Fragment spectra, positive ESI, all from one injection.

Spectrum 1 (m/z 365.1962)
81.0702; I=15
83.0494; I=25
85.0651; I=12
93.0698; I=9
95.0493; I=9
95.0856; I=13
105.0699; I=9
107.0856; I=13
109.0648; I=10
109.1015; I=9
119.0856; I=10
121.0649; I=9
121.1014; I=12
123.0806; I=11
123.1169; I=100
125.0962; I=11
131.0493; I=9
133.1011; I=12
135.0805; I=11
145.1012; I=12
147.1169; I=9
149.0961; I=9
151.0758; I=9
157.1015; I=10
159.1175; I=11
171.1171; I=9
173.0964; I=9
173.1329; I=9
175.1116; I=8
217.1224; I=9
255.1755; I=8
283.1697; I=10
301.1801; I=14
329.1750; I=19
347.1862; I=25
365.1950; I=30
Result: Composition C20H29O6+; not identified further. Retention 7.6 min.
Peak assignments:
81.0702 C6H9+
83.0494 C5H7O+
85.0651 C5H9O+
93.0698 C7H9+
95.0493 C6H7O+
95.0856 C7H11+
105.0699 C8H9+
107.0856 C8H11+
109.0648 C7H9O+
109.1015 C8H13+
119.0856 C9H11+
121.0649 C8H9O+
121.1014 C9H13+
123.0806 C8H11O+
123.1169 C9H15+
125.0962 C8H13O+
131.0493 C9H7O+
133.1011 C10H13+
135.0805 C9H11O+
145.1012 C11H13+
147.1169 C11H15+
149.0961 C10H13O+
151.0758 C9H11O2+
157.1015 C12H13+
159.1175 C12H15+
171.1171 C13H15+
173.0964 C12H13O+
173.1329 C13H17+
175.1116 C12H15O+
217.1224 C14H17O2+
283.1697 C19H23O2+
301.1801 C19H25O3+
329.1750 C20H25O4+
347.1862 C20H27O5+
365.1950 precursor

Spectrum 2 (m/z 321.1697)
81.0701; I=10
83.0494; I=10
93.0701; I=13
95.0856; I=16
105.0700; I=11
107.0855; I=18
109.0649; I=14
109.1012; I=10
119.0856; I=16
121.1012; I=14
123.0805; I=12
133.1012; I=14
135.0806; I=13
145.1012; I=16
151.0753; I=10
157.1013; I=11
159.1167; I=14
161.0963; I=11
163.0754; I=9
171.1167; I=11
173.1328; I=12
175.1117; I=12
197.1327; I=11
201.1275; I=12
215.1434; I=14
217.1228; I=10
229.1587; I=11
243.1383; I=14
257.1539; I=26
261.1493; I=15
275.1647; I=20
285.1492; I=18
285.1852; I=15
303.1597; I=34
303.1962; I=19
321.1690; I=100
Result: Ion C18H25O5+, likely [M+H]+ of C18H24O5; structure open. Retention 7.6 min.
Peak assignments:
81.0701 C6H9+
83.0494 C5H7O+
93.0701 C7H9+
95.0856 C7H11+
105.0700 C8H9+
107.0855 C8H11+
109.0649 C7H9O+
109.1012 C8H13+
119.0856 C9H11+
121.1012 C9H13+
123.0805 C8H11O+
133.1012 C10H13+
135.0806 C9H11O+
145.1012 C11H13+
151.0753 C9H11O2+
157.1013 C12H13+
159.1167 C12H15+
161.0963 C11H13O+
163.0754 C10H11O2+
171.1167 C13H15+
173.1328 C13H17+
175.1117 C12H15O+
197.1327 C15H17+
201.1275 C14H17O+
215.1434 C15H19O+
217.1228 C14H17O2+
229.1587 C16H21O+
243.1383 C16H19O2+
257.1539 C17H21O2+
261.1493 C16H21O3+
275.1647 C17H23O3+
285.1492 C18H21O3+
303.1597 C18H23O4+
321.1690 precursor

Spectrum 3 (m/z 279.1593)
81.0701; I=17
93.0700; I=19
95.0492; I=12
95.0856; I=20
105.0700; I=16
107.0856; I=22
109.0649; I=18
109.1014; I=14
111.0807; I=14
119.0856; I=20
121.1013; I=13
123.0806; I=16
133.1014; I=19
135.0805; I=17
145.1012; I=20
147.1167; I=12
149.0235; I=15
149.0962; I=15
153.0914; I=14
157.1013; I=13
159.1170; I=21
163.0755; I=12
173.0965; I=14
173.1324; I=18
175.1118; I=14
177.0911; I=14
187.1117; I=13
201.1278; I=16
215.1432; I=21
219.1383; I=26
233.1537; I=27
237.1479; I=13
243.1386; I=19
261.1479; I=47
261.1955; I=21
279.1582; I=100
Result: Level 3: related to the [M+H-H2O]+ ion of artemisinin, CC1CCC2C(C)C(=O)OC3OC4(C)CCC1C32OO4, with +CH2 (+14.0157 Da). Ion formula C16H23O4+. The formula is firmer than the structure. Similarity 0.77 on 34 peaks. Retention 7.6 min.
Peak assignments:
81.0701 C6H9+
93.0700 C7H9+
95.0492 C6H7O+
95.0856 C7H11+
105.0700 C8H9+
107.0856 C8H11+
109.0649 C7H9O+
109.1014 C8H13+
111.0807 C7H11O+
119.0856 C9H11+
121.1013 C9H13+
123.0806 C8H11O+
133.1014 C10H13+
135.0805 C9H11O+
145.1012 C11H13+
147.1167 C11H15+
149.0962 C10H13O+
157.1013 C12H13+
159.1170 C12H15+
173.0965 C12H13O+
173.1324 C13H17+
175.1118 C12H15O+
177.0911 C11H13O2+
187.1117 C13H15O+
201.1278 C14H17O+
215.1432 C15H19O+
219.1383 C14H19O2+
233.1537 C15H21O2+
237.1479 C14H21O3+
243.1386 C16H19O2+
261.1479 C16H21O3+
279.1582 precursor

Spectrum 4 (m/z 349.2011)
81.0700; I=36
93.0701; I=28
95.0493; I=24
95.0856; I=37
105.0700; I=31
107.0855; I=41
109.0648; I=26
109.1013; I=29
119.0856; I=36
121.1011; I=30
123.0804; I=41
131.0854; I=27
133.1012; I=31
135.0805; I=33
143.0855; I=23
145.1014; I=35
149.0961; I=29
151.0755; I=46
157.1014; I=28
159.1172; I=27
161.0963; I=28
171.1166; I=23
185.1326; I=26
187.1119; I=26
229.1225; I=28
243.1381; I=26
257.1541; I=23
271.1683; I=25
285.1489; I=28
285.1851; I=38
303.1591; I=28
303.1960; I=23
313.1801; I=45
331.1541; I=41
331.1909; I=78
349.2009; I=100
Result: Composition C20H29O5+; not identified further. Retention 7.6 min.
Peak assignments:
81.0700 C6H9+
93.0701 C7H9+
95.0493 C6H7O+
95.0856 C7H11+
105.0700 C8H9+
107.0855 C8H11+
109.0648 C7H9O+
109.1013 C8H13+
119.0856 C9H11+
121.1011 C9H13+
123.0804 C8H11O+
131.0854 C10H11+
133.1012 C10H13+
135.0805 C9H11O+
143.0855 C11H11+
145.1014 C11H13+
149.0961 C10H13O+
151.0755 C9H11O2+
157.1014 C12H13+
159.1172 C12H15+
161.0963 C11H13O+
171.1166 C13H15+
185.1326 C14H17+
187.1119 C13H15O+
229.1225 C15H17O2+
243.1381 C16H19O2+
257.1541 C17H21O2+
285.1489 C18H21O3+
285.1851 C19H25O2+
303.1591 C18H23O4+
303.1960 C19H27O3+
313.1801 C20H25O3+
331.1909 C20H27O4+
349.2009 precursor

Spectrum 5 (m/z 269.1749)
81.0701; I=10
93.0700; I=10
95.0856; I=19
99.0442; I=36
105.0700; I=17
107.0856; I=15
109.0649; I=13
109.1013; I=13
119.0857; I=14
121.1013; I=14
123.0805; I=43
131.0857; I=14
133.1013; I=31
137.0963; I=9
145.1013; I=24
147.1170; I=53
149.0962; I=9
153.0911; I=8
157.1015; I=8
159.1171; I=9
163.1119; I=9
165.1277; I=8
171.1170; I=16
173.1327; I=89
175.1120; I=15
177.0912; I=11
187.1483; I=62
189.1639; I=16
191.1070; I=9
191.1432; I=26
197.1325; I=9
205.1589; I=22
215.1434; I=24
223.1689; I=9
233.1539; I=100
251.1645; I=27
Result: Ion C15H25O4+, likely [M+H]+ of C15H24O4; structure open. Retention 7.4 min.
Peak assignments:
81.0701 C6H9+
93.0700 C7H9+
95.0856 C7H11+
99.0442 C5H7O2+
105.0700 C8H9+
107.0856 C8H11+
109.0649 C7H9O+
109.1013 C8H13+
119.0857 C9H11+
121.1013 C9H13+
123.0805 C8H11O+
131.0857 C10H11+
133.1013 C10H13+
137.0963 C9H13O+
145.1013 C11H13+
147.1170 C11H15+
149.0962 C10H13O+
153.0911 C9H13O2+
157.1015 C12H13+
159.1171 C12H15+
163.1119 C11H15O+
165.1277 C11H17O+
171.1170 C13H15+
173.1327 C13H17+
175.1120 C12H15O+
187.1483 C14H19+
189.1639 C14H21+
191.1070 C12H15O2+
191.1432 C13H19O+
197.1325 C15H17+
205.1589 C14H21O+
215.1434 C15H19O+
223.1689 C14H23O2+
233.1539 C15H21O2+
251.1645 C15H23O3+

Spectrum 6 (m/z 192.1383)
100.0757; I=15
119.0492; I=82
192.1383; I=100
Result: DEET, CCN(CC)C(=O)c1cccc(C)c1; C12H17NO, [M+H]+. No standard was run. Retention 7.5 min.
Peak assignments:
100.0757 C5H10NO+ (*C(=O)N(CC)CC)
119.0492 C8H7O+ (*C(=O)c1cccc(C)c1)
192.1383 precursor
Structure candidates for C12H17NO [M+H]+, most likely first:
DEET, CCN(CC)C(=O)c1cccc(C)c1 94%
not listed 6%

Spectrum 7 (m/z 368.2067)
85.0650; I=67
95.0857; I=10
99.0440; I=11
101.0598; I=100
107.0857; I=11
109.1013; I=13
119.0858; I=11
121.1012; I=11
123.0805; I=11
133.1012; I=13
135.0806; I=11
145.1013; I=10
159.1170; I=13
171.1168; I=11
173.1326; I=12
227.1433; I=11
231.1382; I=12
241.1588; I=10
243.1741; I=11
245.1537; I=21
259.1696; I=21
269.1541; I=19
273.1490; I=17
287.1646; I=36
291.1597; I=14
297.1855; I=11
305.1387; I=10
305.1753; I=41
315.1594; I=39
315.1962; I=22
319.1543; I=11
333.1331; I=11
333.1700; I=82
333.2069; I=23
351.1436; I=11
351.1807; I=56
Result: Ion C19H30NO6+, likely [M+NH4]+ of C19H26O6; structure open. Retention 7.5 min.
Peak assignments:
85.0650 C5H9O+
95.0857 C7H11+
99.0440 C5H7O2+
101.0598 C5H9O2+
107.0857 C8H11+
109.1013 C8H13+
119.0858 C9H11+
121.1012 C9H13+
123.0805 C8H11O+
133.1012 C10H13+
135.0806 C9H11O+
145.1013 C11H13+
159.1170 C12H15+
171.1168 C13H15+
173.1326 C13H17+
227.1433 C16H19O+
231.1382 C15H19O2+
241.1588 C17H21O+
243.1741 C17H23O+
245.1537 C16H21O2+
259.1696 C17H23O2+
269.1541 C18H21O2+
273.1490 C17H21O3+
287.1646 C18H23O3+
291.1597 C17H23O4+
305.1387 C17H21O5+
305.1753 C18H25O4+
315.1594 C19H23O4+
319.1543 C18H23O5+
333.1700 C19H25O5+
351.1807 C19H27O6+

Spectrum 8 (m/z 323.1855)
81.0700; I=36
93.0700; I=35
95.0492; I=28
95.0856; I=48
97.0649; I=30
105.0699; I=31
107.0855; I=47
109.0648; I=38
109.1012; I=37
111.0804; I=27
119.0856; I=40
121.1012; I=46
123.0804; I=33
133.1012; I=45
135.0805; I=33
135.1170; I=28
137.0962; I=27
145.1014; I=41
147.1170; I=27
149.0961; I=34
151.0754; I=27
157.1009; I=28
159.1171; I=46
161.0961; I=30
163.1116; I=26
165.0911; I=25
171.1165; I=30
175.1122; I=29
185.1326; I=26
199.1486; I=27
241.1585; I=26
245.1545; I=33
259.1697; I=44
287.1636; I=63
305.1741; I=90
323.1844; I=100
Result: Ion C18H27O5+, likely [M+H]+ of C18H26O5; structure open. Retention 7.6 min.
Peak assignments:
81.0700 C6H9+
93.0700 C7H9+
95.0492 C6H7O+
95.0856 C7H11+
97.0649 C6H9O+
105.0699 C8H9+
107.0855 C8H11+
109.0648 C7H9O+
109.1012 C8H13+
111.0804 C7H11O+
119.0856 C9H11+
121.1012 C9H13+
123.0804 C8H11O+
133.1012 C10H13+
135.0805 C9H11O+
135.1170 C10H15+
137.0962 C9H13O+
145.1014 C11H13+
147.1170 C11H15+
149.0961 C10H13O+
151.0754 C9H11O2+
157.1009 C12H13+
159.1171 C12H15+
161.0961 C11H13O+
163.1116 C11H15O+
165.0911 C10H13O2+
171.1165 C13H15+
175.1122 C12H15O+
185.1326 C14H17+
199.1486 C15H19+
241.1585 C17H21O+
245.1545 C16H21O2+
259.1697 C17H23O2+
287.1636 C18H23O3+
305.1741 C18H25O4+
323.1844 precursor

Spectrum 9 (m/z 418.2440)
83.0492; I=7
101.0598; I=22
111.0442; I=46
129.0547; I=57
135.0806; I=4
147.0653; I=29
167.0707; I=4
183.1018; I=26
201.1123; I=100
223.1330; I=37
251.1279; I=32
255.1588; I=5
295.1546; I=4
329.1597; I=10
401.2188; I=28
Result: Composition C20H36NO8+; not identified further. Retention 7.5 min.
Peak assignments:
83.0492 C5H7O+
101.0598 C5H9O2+
111.0442 C6H7O2+
129.0547 C6H9O3+
135.0806 C9H11O+
147.0653 C6H11O4+
167.0707 C9H11O3+
183.1018 C10H15O3+
201.1123 C10H17O4+
223.1330 C13H19O3+
255.1588 C14H23O4+
329.1597 C16H25O7+

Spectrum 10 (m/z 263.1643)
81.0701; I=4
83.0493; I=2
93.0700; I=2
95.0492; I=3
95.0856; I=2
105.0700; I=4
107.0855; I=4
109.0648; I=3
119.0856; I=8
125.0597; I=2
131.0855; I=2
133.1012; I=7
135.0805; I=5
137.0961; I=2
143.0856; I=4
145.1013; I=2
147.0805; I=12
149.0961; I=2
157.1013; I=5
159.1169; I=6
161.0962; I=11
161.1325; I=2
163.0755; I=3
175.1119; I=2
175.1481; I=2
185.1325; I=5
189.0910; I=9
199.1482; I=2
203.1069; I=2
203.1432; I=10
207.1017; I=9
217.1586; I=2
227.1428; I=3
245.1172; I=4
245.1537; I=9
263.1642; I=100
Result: Composition C16H23O3+; not identified further. Retention 7.6 min.
Peak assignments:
81.0701 C6H9+
83.0493 C5H7O+
93.0700 C7H9+
95.0492 C6H7O+
95.0856 C7H11+
105.0700 C8H9+
107.0855 C8H11+
109.0648 C7H9O+
119.0856 C9H11+
125.0597 C7H9O2+
131.0855 C10H11+
133.1012 C10H13+
135.0805 C9H11O+
137.0961 C9H13O+
143.0856 C11H11+
145.1013 C11H13+
147.0805 C10H11O+
149.0961 C10H13O+
157.1013 C12H13+
159.1169 C12H15+
161.0962 C11H13O+
161.1325 C12H17+
163.0755 C10H11O2+
175.1119 C12H15O+
175.1481 C13H19+
185.1325 C14H17+
189.0910 C12H13O2+
199.1482 C15H19+
203.1069 C13H15O2+
203.1432 C14H19O+
207.1017 C12H15O3+
217.1586 C15H21O+
227.1428 C16H19O+
245.1537 C16H21O2+
263.1642 precursor

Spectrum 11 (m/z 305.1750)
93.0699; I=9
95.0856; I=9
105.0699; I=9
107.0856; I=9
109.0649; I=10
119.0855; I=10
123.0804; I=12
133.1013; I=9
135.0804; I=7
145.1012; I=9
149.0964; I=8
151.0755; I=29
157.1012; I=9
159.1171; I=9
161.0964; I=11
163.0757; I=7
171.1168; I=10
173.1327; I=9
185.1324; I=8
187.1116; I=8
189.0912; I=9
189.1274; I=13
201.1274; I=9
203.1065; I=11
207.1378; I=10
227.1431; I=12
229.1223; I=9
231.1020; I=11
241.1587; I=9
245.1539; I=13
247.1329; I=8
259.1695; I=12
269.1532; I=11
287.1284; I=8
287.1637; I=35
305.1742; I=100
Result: Composition C18H25O4+; not identified further. Retention 7.6 min.
Peak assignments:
93.0699 C7H9+
95.0856 C7H11+
105.0699 C8H9+
107.0856 C8H11+
109.0649 C7H9O+
119.0855 C9H11+
123.0804 C8H11O+
133.1013 C10H13+
135.0804 C9H11O+
145.1012 C11H13+
149.0964 C10H13O+
151.0755 C9H11O2+
157.1012 C12H13+
159.1171 C12H15+
161.0964 C11H13O+
163.0757 C10H11O2+
171.1168 C13H15+
173.1327 C13H17+
185.1324 C14H17+
187.1116 C13H15O+
189.0912 C12H13O2+
189.1274 C13H17O+
201.1274 C14H17O+
203.1065 C13H15O2+
207.1378 C13H19O2+
227.1431 C16H19O+
229.1223 C15H17O2+
231.1020 C14H15O3+
241.1587 C17H21O+
245.1539 C16H21O2+
247.1329 C15H19O3+
259.1695 C17H23O2+
269.1532 C18H21O2+
287.1637 C18H23O3+
305.1742 precursor

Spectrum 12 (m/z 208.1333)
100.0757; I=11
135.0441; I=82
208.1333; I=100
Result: Composition C12H18NO2+; not identified further. Retention 7.4 min.
Peak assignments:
100.0757 C5H10NO+
135.0441 C8H7O2+
208.1333 precursor

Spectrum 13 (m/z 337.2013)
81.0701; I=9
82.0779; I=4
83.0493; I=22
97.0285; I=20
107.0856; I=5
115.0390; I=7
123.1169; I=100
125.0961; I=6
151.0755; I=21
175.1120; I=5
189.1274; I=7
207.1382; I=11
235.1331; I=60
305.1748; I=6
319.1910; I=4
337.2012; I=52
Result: Composition C19H29O5+; not identified further. Retention 7.5 min.
Peak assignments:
81.0701 C6H9+
83.0493 C5H7O+
97.0285 C5H5O2+
107.0856 C8H11+
115.0390 C5H7O3+
123.1169 C9H15+
125.0961 C8H13O+
151.0755 C9H11O2+
175.1120 C12H15O+
189.1274 C13H17O+
207.1382 C13H19O2+
235.1331 C14H19O3+
305.1748 C18H25O4+
319.1910 C19H27O4+
337.2012 precursor

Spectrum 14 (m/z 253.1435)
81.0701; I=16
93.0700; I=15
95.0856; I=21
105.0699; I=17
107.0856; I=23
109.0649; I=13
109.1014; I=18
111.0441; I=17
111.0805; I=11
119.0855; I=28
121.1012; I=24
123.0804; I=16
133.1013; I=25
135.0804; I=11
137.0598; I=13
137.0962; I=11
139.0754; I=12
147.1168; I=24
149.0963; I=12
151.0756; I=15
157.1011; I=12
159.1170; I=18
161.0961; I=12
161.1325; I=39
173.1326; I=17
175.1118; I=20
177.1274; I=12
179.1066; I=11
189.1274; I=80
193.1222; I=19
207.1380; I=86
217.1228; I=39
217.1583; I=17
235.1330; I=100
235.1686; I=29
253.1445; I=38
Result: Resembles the [M+H]+ spectrum of a known compound (CC(C(=O)O)=C1CCC2(C)CCC(O)C(C)C2C1=O, m/z 267.1591); the precursor differs by -CH2. That gives C14H20O4 ([M+H]+). The scaffold is a hypothesis. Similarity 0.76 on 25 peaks. Retention 7.7 min.
Peak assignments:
81.0701 C6H9+
93.0700 C7H9+
95.0856 C7H11+
105.0699 C8H9+
107.0856 C8H11+
109.0649 C7H9O+
109.1014 C8H13+
111.0805 C7H11O+
119.0855 C9H11+
121.1012 C9H13+
123.0804 C8H11O+
133.1013 C10H13+
135.0804 C9H11O+
137.0962 C9H13O+
147.1168 C11H15+
149.0963 C10H13O+
157.1011 C12H13+
159.1170 C12H15+
161.0961 C11H13O+
161.1325 C12H17+
175.1118 C12H15O+
189.1274 C13H17O+
193.1222 C12H17O2+
207.1380 C13H19O2+
217.1228 C14H17O2+
235.1330 C14H19O3+
253.1445 precursor

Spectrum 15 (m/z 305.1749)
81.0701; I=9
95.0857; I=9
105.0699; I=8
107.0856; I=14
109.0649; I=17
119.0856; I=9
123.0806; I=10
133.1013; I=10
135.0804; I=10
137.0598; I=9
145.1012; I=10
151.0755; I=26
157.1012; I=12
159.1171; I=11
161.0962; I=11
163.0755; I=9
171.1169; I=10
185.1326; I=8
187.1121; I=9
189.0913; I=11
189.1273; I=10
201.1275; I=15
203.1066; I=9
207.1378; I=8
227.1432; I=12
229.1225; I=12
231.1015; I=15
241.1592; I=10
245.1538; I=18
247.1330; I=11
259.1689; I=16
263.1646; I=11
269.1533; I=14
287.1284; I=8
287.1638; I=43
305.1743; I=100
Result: Composition C18H25O4+; not identified further. Retention 7.5 min.
Peak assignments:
81.0701 C6H9+
95.0857 C7H11+
105.0699 C8H9+
107.0856 C8H11+
109.0649 C7H9O+
119.0856 C9H11+
123.0806 C8H11O+
133.1013 C10H13+
135.0804 C9H11O+
137.0598 C8H9O2+
145.1012 C11H13+
151.0755 C9H11O2+
157.1012 C12H13+
159.1171 C12H15+
161.0962 C11H13O+
163.0755 C10H11O2+
171.1169 C13H15+
185.1326 C14H17+
187.1121 C13H15O+
189.0913 C12H13O2+
189.1273 C13H17O+
201.1275 C14H17O+
203.1066 C13H15O2+
207.1378 C13H19O2+
227.1432 C16H19O+
229.1225 C15H17O2+
231.1015 C14H15O3+
241.1592 C17H21O+
245.1538 C16H21O2+
247.1330 C15H19O3+
259.1689 C17H23O2+
263.1646 C16H23O3+
269.1533 C18H21O2+
287.1638 C18H23O3+
305.1743 precursor

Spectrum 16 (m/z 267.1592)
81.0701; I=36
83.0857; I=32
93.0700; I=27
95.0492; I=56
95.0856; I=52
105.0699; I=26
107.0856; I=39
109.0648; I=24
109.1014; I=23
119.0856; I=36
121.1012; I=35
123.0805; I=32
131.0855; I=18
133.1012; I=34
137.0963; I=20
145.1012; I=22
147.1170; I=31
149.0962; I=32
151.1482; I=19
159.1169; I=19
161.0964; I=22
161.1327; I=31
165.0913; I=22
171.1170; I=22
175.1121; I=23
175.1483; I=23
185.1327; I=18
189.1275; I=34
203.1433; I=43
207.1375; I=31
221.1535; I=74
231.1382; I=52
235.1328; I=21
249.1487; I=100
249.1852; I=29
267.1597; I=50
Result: Composition C15H23O4+; not identified further. Retention 7.6 min.
Peak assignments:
81.0701 C6H9+
83.0857 C6H11+
93.0700 C7H9+
95.0492 C6H7O+
95.0856 C7H11+
105.0699 C8H9+
107.0856 C8H11+
109.0648 C7H9O+
109.1014 C8H13+
119.0856 C9H11+
121.1012 C9H13+
123.0805 C8H11O+
131.0855 C10H11+
133.1012 C10H13+
137.0963 C9H13O+
145.1012 C11H13+
147.1170 C11H15+
149.0962 C10H13O+
151.1482 C11H19+
159.1169 C12H15+
161.0964 C11H13O+
161.1327 C12H17+
165.0913 C10H13O2+
171.1170 C13H15+
175.1121 C12H15O+
175.1483 C13H19+
185.1327 C14H17+
189.1275 C13H17O+
203.1433 C14H19O+
207.1375 C13H19O2+
221.1535 C14H21O2+
231.1382 C15H19O2+
235.1328 C14H19O3+
249.1487 C15H21O3+
267.1597 precursor

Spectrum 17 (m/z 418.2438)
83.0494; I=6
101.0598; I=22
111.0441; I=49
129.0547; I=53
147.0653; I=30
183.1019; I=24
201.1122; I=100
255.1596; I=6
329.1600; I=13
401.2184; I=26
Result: Composition C20H36NO8+; not identified further. Retention 7.6 min.
Peak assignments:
83.0494 C5H7O+
101.0598 C5H9O2+
111.0441 C6H7O2+
129.0547 C6H9O3+
147.0653 C6H11O4+
183.1019 C10H15O3+
201.1122 C10H17O4+
255.1596 C14H23O4+
329.1600 C16H25O7+
401.2184 C20H33O8+

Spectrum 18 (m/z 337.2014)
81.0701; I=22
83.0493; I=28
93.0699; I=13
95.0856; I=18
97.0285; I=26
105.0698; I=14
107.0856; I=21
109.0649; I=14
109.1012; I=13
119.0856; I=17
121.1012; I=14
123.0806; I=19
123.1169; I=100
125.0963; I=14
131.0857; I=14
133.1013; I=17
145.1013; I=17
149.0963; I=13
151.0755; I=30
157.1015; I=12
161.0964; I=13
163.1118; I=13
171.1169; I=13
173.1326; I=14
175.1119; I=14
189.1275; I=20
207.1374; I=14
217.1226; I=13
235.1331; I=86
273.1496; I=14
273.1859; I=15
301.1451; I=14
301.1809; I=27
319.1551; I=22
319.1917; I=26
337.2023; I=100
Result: Composition C19H29O5+; not identified further. Retention 7.6 min.
Peak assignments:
81.0701 C6H9+
83.0493 C5H7O+
93.0699 C7H9+
95.0856 C7H11+
97.0285 C5H5O2+
105.0698 C8H9+
107.0856 C8H11+
109.0649 C7H9O+
109.1012 C8H13+
119.0856 C9H11+
121.1012 C9H13+
123.0806 C8H11O+
123.1169 C9H15+
125.0963 C8H13O+
131.0857 C10H11+
133.1013 C10H13+
145.1013 C11H13+
149.0963 C10H13O+
151.0755 C9H11O2+
157.1015 C12H13+
161.0964 C11H13O+
163.1118 C11H15O+
171.1169 C13H15+
173.1326 C13H17+
175.1119 C12H15O+
189.1275 C13H17O+
207.1374 C13H19O2+
217.1226 C14H17O2+
235.1331 C14H19O3+
273.1496 C17H21O3+
273.1859 C18H25O2+
301.1809 C19H25O3+
337.2023 precursor

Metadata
Source given for the study: environmental samples
Mass spectrometer: Q Exactive
Study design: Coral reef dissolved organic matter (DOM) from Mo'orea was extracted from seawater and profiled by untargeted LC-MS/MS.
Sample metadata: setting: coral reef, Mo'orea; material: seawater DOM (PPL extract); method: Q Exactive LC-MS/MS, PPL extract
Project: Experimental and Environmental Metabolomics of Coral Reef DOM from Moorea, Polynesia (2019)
